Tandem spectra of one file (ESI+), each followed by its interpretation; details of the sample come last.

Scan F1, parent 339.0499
285.039 999 C15H9O6+
303.050 393
339.050 199 C18H11O7+ (precursor)
Best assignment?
Tentative composition C18H11O7+. Observed at 250 s.

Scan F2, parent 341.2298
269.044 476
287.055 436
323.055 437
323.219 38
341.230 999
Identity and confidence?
Unknown. Observed at 254 s.

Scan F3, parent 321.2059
81.070 103 C6H9+
95.086 127 C7H11+
105.070 105 C8H9+
117.070 117 C9H9+
119.086 126 C9H11+
131.085 239 C10H11+
133.101 122
145.101 314 C11H13+
159.117 121 C12H15+
169.101 225 C13H13+
185.132 158 C14H17+
187.112 134 C13H15O+
187.148 999 C14H19+
201.164 325 C15H21+
211.148 391 C16H19+
229.159 752 C16H21O+
247.169 137 C16H23O2+
321.205 428 C19H29O4+ (precursor)
Best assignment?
C19H29O4+; most likely C19H28O4 as [M+H]+. No structure assigned. Observed at 255 s.

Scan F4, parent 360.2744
60.045 999 C2H6NO+
71.086 46 C5H11+
99.080 86 C6H11O+
109.101 58 C8H13+
130.123 218 C7H16NO+
142.123 168 C8H16NO+
155.107 66 C9H15O2+
160.133 95 C8H18NO2+
173.117 174 C9H17O3+
187.133 155 C10H19O3+
196.133 74 C11H18NO2+
225.148 53
228.160 87 C12H22NO3+
270.048 78
288.059 73
324.058 153
342.264 85 C19H36NO4+
360.275 138 C19H38NO5+ (precursor)
What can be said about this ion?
C19H38NO5+; most likely C19H37NO5 as [M+H]+. No structure assigned. Observed at 255 s.

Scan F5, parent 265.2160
57.070 753 C4H9+
67.055 523 C5H7+
79.054 287 C6H7+
81.070 819 C6H9+
93.070 372 C7H9+
95.049 252 C6H7O+
95.085 650 C7H11+
105.070 252 C8H9+
107.085 405 C8H11+
109.065 999 C7H9O+
109.101 308 C8H13+
111.080 393 C7H11O+
121.101 905
123.080 682 C8H11O+
127.112 561 C8H15O+
131.085 324 C10H11+
247.206 415 C17H27O+
265.216 830 C17H29O2+ (precursor)
Identity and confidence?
The ion is C17H29O2+. Observed at 255 s.

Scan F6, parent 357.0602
285.039 999 C15H9O6+
303.050 369 C15H11O7+
339.050 296 C18H11O7+
Annotation?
The ion is C18H13O8+. Observed at 256 s.

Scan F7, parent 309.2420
57.070 733 C4H9+
67.055 573 C5H7+
69.070 455 C5H9+
79.054 660 C6H7+
81.070 999 C6H9+
83.086 473 C6H11+
91.054 482 C7H7+
93.070 981 C7H9+
95.086 857 C7H11+
105.070 438 C8H9+
107.085 579 C8H11+
109.101 453 C8H13+
119.086 411 C9H11+
121.101 443
133.101 471
291.196 423
291.232 589 C19H31O2+
309.242 526 C19H33O3+ (precursor)
What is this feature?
The ion is C19H33O3+. Observed at 258 s.

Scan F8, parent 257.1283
184.112 83 C13H14N+
197.083 64
200.094 83 C12H12N2O+•
201.102 39 C12H13N2O+
201.139 100 C13H17N2+
211.087 32 C13H11N2O+
212.107 202 C14H14NO+
213.065 53 C12H9N2O2+
214.110 39
227.082 33 C13H11N2O2+
228.089 287 C13H12N2O2+•
229.098 330 C13H13N2O2+
229.133 766 C14H17N2O+
236.150 31
240.102 51 C15H14NO2+
241.097 48 C14H13N2O2+
242.105 322 C14H14N2O2+•
257.128 999 C15H17N2O2+ (precursor)
Best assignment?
The ion is C15H17N2O2+. Observed at 258 s.

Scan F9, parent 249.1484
67.055 32
79.054 98 C6H7+
81.070 156 C6H9+
95.085 44 C7H11+
107.085 204 C8H11+
109.065 79 C7H9O+
111.044 79 C6H7O2+
119.085 43 C9H11+
125.060 55 C7H9O2+
135.080 51 C9H11O+
137.060 999 C8H9O2+
151.075 44 C9H11O2+
185.132 79 C14H17+
203.143 48 C14H19O+
213.127 52 C15H17O+
231.138 31
249.148 67 C15H21O3+ (precursor)
Annotation?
C15H21O3+; most likely C15H20O3 as [M+H]+. No structure assigned. Observed at 260 s.

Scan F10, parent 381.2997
57.070 434 C4H9+
67.055 557 C5H7+
79.054 315 C6H7+
81.070 747 C6H9+
93.070 430 C7H9+
95.085 999 C7H11+
105.070 352 C8H9+
107.086 434 C8H11+
109.101 730 C8H13+
119.086 501 C9H11+
121.101 568
133.101 701
135.117 388
145.101 360 C11H13+
147.117 382
183.174 486 C12H23O+
345.279 688 C23H37O2+
363.290 590 C23H39O3+
Best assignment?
C23H41O4+; most likely C23H40O4 as [M+H]+. No structure assigned. Observed at 261 s.

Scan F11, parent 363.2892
67.055 477 C5H7+
79.054 317 C6H7+
81.070 959 C6H9+
91.054 367 C7H7+
93.070 483 C7H9+
95.085 999 C7H11+
105.070 456 C8H9+
107.085 370 C8H11+
109.101 688 C8H13+
119.085 456 C9H11+
121.101 390
131.085 327 C10H11+
133.101 820
135.117 412
145.101 329 C11H13+
147.117 412
345.279 814 C23H37O2+
363.288 615 C23H39O3+ (precursor)
What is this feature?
The ion is C23H39O3+. Observed at 262 s.

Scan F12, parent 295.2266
67.055 486 C5H7+
69.070 292 C5H9+
71.086 259 C5H11+
79.054 281 C6H7+
81.070 568 C6H9+
93.070 481 C7H9+
95.085 593 C7H11+
107.085 323 C8H11+
109.101 342 C8H13+
111.080 433 C7H11O+
121.101 314
123.080 284 C8H11O+
133.101 248
137.096 338 C9H13O+
151.112 310 C10H15O+
165.127 285 C11H17O+
277.216 999 C18H29O2+
295.226 846 C18H31O3+ (precursor)
Identity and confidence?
The ion is C18H31O3+. Observed at 265 s.

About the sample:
Source given for the study: environmental samples
Acquired on: Q Exactive
Preparation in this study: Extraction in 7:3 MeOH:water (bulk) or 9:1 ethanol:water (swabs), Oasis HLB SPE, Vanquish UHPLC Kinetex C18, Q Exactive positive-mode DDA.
Study design: Environmental samples from many habitats (soil, sediment, water, plants, animals) contributed to the Earth Microbiome Project were profiled by untargeted LC-MS/MS. The design is a cross-habitat survey without a single intervention; blanks and QC mixes are included.
Method: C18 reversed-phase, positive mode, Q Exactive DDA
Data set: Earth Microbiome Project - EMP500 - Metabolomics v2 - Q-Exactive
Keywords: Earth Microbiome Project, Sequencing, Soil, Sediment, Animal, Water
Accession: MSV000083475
